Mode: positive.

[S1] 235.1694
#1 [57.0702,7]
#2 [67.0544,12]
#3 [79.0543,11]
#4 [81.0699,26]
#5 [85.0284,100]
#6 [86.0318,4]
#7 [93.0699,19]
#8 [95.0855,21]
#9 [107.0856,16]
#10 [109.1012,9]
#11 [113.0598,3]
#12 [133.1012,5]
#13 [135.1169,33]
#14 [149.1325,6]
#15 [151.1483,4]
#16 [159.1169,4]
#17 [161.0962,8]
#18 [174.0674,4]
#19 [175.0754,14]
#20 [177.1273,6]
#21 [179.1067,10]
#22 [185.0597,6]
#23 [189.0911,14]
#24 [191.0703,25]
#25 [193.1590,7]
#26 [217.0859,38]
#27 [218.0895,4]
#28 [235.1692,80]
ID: Composition C15H23O2+; not identified further. Confidence 1.00. Elutes at 386 s.
Fragment ions: 235.1692 = C15H23O2+ (precursor) | 193.1590 = C13H21O+ (C2H2O lost) | 179.1067 = C11H15O2+ (C4H8 lost) | 177.1273 = C12H17O+ (C3H6O lost) | 161.0962 = C11H13O+ (C4H10O lost) | 159.1169 = C12H15+ (C3H8O2 lost) | 149.1325 = C11H17+ (C4H6O2 lost) | 135.1169 = C10H15+ (C5H8O2 lost) | 133.1012 = C10H13+ (C5H10O2 lost) | 109.1012 = C8H13+ (C7H10O2 lost) | 107.0856 = C8H11+ (C7H12O2 lost) | 95.0855 = C7H11+ (C8H12O2 lost) | 93.0699 = C7H9+ (C8H14O2 lost) | 85.0284 = C4H5O2+ (C11H18 lost) | 81.0699 = C6H9+ (C9H14O2 lost) | 79.0543 = C6H7+ (C9H16O2 lost) | 67.0544 = C5H7+ (C10H16O2 lost) | 57.0702 = C4H9+ (C11H14O2 lost)

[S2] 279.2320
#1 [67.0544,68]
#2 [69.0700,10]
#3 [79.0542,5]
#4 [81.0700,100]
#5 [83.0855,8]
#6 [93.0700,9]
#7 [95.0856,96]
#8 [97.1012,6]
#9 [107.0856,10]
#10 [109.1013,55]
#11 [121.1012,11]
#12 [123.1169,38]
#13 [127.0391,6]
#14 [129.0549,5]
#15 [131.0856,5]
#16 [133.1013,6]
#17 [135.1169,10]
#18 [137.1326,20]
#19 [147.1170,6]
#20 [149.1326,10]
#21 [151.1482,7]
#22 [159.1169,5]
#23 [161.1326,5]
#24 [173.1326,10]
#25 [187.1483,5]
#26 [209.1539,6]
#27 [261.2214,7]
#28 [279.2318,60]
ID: Composition C18H31O2+; not identified further. Class: Fatty Acyls. Confidence 1.00. Elutes at 387 s.
Fragment ions: 279.2318 = C18H31O2+ (precursor) | 261.2214 = C18H29O+ (H2O lost) | 209.1539 = C13H21O2+ (C5H10 lost) | 161.1326 = C12H17+ (C6H14O2 lost) | 151.1482 = C11H19+ (C7H12O2 lost) | 149.1326 = C11H17+ (C7H14O2 lost) | 147.1170 = C11H15+ (C7H16O2 lost) | 137.1326 = C10H17+ (C8H14O2 lost) | 135.1169 = C10H15+ (C8H16O2 lost) | 133.1013 = C10H13+ (C8H18O2 lost) | 131.0856 = C10H11+ (C8H20O2 lost) | 123.1169 = C9H15+ (C9H16O2 lost) | 121.1012 = C9H13+ (C9H18O2 lost) | 109.1013 = C8H13+ (C10H18O2 lost) | 107.0856 = C8H11+ (C10H20O2 lost) | 97.1012 = C7H13+ (C11H18O2 lost) | 95.0856 = C7H11+ (C11H20O2 lost) | 93.0700 = C7H9+ (C11H22O2 lost) | 83.0855 = C6H11+ (C12H20O2 lost) | 81.0700 = C6H9+ (C12H22O2 lost) | 79.0542 = C6H7+ | 69.0700 = C5H9+ | 67.0544 = C5H7+

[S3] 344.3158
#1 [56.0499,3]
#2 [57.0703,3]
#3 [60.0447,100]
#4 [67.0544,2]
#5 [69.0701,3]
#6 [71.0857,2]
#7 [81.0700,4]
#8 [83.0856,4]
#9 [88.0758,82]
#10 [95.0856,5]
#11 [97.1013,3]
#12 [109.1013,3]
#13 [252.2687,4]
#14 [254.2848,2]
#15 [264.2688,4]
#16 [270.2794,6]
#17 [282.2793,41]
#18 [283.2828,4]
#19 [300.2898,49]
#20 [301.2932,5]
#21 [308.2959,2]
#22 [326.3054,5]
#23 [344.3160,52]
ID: Likely formula C20H41NO3 ([M+H]+, ion C20H42NO3+). Confidence 0.70. Elutes at 388 s.
Structure candidates for C20H41NO3 [M+H]+, most likely first: 4-(hydroxymethyl)-2-methyl-6-tetradecyl-1,3-oxazinan-5-ol, CCCCCCCCCCCCCCC1OC(C)NC(CO)C1O (39%) | something else (61%)
Fragment ions: 344.3160 = C20H42NO3+ (precursor) | 326.3054 = C20H40NO2+ (H2O lost) | 300.2898 = C18H38NO2+ (C2H4O lost) | 282.2793 = C18H36NO+ (C2H6O2 lost) | 270.2794 = C17H36NO+ (C3H6O2 lost) | 264.2688 = C18H34N+ (C2H8O3 lost) | 95.0856 = C7H11+ | 88.0758 = C4H10NO+ | 60.0447 = C2H6NO+

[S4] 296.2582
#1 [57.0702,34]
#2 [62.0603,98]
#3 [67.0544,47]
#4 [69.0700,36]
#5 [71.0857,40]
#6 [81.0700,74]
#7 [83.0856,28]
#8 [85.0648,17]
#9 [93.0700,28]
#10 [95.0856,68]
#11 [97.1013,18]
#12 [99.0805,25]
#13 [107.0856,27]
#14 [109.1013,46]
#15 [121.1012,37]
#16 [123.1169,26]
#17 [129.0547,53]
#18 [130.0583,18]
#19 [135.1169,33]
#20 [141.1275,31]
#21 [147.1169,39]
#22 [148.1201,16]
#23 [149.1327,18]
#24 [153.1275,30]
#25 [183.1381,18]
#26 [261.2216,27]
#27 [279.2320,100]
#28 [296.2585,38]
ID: Lipid: NAE 16:2 (C18H33NO2, [M+H]+). Elutes at 389 s.
Fragment ions: 296.2585 = C18H34NO2+ (precursor) | 279.2320 = C18H31O2+ (NH3 lost) | 261.2216 = C18H29O+ (H2O + NH3 lost) | 183.1381 = C11H19O2+ (C7H15N lost) | 153.1275 = C10H17O+ (C8H17NO lost) | 149.1327 = C11H17+ (C7H17NO2 lost) | 147.1169 = C11H15+ (C7H19NO2 lost) | 141.1275 = C9H17O+ (C9H17NO lost) | 135.1169 = C10H15+ (C8H19NO2 lost) | 123.1169 = C9H15+ (C9H19NO2 lost) | 121.1012 = C9H13+ (C9H21NO2 lost) | 109.1013 = C8H13+ (C10H21NO2 lost) | 107.0856 = C8H11+ (C10H23NO2 lost) | 99.0805 = C6H11O+ (C12H23NO lost) | 97.1013 = C7H13+ (C11H21NO2 lost) | 95.0856 = C7H11+ | 93.0700 = C7H9+ | 85.0648 = C5H9O+ | 83.0856 = C6H11+ | 81.0700 = C6H9+ | 71.0857 = C5H11+ | 69.0700 = C5H9+ | 67.0544 = C5H7+ | 62.0603 = C2H8NO+ | 57.0702 = C4H9+

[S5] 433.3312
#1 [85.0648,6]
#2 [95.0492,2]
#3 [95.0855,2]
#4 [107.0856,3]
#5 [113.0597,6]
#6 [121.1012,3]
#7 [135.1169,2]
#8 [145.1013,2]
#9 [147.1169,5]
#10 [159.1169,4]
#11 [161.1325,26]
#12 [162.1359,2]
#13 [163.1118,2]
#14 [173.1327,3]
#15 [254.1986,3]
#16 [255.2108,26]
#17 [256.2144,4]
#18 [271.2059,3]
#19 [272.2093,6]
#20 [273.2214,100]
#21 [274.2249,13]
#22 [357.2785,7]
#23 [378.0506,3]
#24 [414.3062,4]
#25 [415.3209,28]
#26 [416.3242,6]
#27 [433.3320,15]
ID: Likely formula C27H44O4 ([M+H]+, ion C27H45O4+). Confidence 0.96. Elutes at 389 s.
Fragment ions: 433.3320 = C27H45O4+ (precursor) | 415.3209 = C27H43O3+ (H2O lost) | 357.2785 = C24H37O2+ (C3H8O2 lost) | 273.2214 = C19H29O+ (C8H16O3 lost) | 255.2108 = C19H27+ (C8H18O4 lost) | 161.1325 = C12H17+ | 159.1169 = C12H15+ | 147.1169 = C11H15+ | 113.0597 = C6H9O2+ | 85.0648 = C5H9O+

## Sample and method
Source: Alternaria
Mass spectrometer: Q Exactive
This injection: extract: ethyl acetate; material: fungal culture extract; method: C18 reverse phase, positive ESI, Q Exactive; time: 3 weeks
Project: Chemical and Genetic Fungal Diversity
